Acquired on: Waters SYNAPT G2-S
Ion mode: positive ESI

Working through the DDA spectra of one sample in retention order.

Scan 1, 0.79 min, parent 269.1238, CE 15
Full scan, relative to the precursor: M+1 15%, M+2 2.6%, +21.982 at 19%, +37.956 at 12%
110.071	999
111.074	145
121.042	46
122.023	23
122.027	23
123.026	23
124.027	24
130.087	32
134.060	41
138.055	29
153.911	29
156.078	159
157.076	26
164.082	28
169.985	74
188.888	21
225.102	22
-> Likely formula C11H16N4O4 ([M+H]+, ion C11H17N4O4+). Class: Carboxylic acids and derivatives. Confidence 0.93.
Annotated peaks: 134.060 C8H8NO+ | 110.071 C5H8N3+
Structure candidates for C11H16N4O4 [M+H]+, most likely first: N-Acetyl-L-carnosine, CC(=O)NCCC(=O)NC(Cc1cnc[nH]1)C(=O)O (38%) | Histidylhydroxyproline, NC(Cc1c[nH]cn1)C(=O)N1CC(O)CC1C(=O)O (6%) | Hydroxyprolyl-Histidine, O=C(O)C(Cc1cnc[nH]1)NC(=O)C1CC(O)CN1 (4%) | other (52%)

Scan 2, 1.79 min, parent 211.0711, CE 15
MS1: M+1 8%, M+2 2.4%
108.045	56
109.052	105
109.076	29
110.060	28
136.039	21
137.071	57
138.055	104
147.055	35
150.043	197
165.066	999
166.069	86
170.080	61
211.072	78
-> Likely formula C9H10N2O4 ([M+H]+, ion C9H11N2O4+). Class: Carboxylic acids and derivatives. Confidence 0.80.
Annotated peaks: 211.072 C9H11N2O4+ (precursor) | 165.066 C8H9N2O2+ | 138.055 C7H8NO2+ | 137.071 C7H9N2O+ | 108.045 C6H6NO+
Structure candidates for C9H10N2O4 [M+H]+, most likely first: 2-[(1-methyl-6-oxopyridine-3-carbonyl)amino]acetic acid, Cn1cc(C(=O)NCC(=O)O)ccc1=O (12%) | other (88%)

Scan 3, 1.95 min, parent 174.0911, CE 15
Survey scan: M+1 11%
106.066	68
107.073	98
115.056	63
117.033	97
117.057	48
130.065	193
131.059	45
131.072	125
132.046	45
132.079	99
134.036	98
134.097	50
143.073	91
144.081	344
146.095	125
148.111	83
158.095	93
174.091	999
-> The ion is C11H12NO+. Confidence 1.00.
Annotated peaks: 174.091 C11H12NO+ (precursor) | 146.095 C10H12N+ | 144.081 C10H10N+ | 132.046 C8H6NO+ | 130.065 C9H8N+ | 117.033 C8H5O+ | 115.056 C9H7+ | 106.066 C7H8N+
Structure candidates for C11H11NO [M+H]+, most likely first: Pyroquilon, O=C1CCc2cccc3c2N1CC3 (14%) | other (86%)

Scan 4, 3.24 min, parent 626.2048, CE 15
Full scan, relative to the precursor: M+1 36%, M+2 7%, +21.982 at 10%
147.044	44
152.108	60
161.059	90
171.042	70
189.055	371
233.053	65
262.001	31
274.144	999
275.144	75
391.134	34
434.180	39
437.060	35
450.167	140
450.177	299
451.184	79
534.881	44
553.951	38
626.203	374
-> Likely formula C28H35NO15 ([M+H]+, ion C28H36NO15+). Confidence 0.90.
Annotated peaks: 626.203 C28H36NO15+ (precursor) | 450.177 C22H28NO9+ | 274.144 C16H20NO3+ | 189.055 C11H9O3+ | 161.059 C10H9O2+ | 152.108 C9H14NO+ | 147.044 C9H7O2+

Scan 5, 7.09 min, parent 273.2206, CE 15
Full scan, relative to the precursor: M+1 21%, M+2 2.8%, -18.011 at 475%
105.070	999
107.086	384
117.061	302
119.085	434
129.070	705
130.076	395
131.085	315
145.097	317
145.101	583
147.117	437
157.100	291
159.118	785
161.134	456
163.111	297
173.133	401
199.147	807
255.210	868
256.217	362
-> The ion is C19H29O+. Confidence 1.00.
Annotated peaks: 255.210 C19H27+ | 199.147 C15H19+ | 173.133 C13H17+ | 163.111 C11H15O+ | 159.118 C12H15+ | 157.100 C12H13+ | 147.117 C11H15+ | 145.101 C11H13+ | 131.085 C10H11+ | 129.070 C10H9+ | 119.085 C9H11+ | 107.086 C8H11+ | 105.070 C8H9+
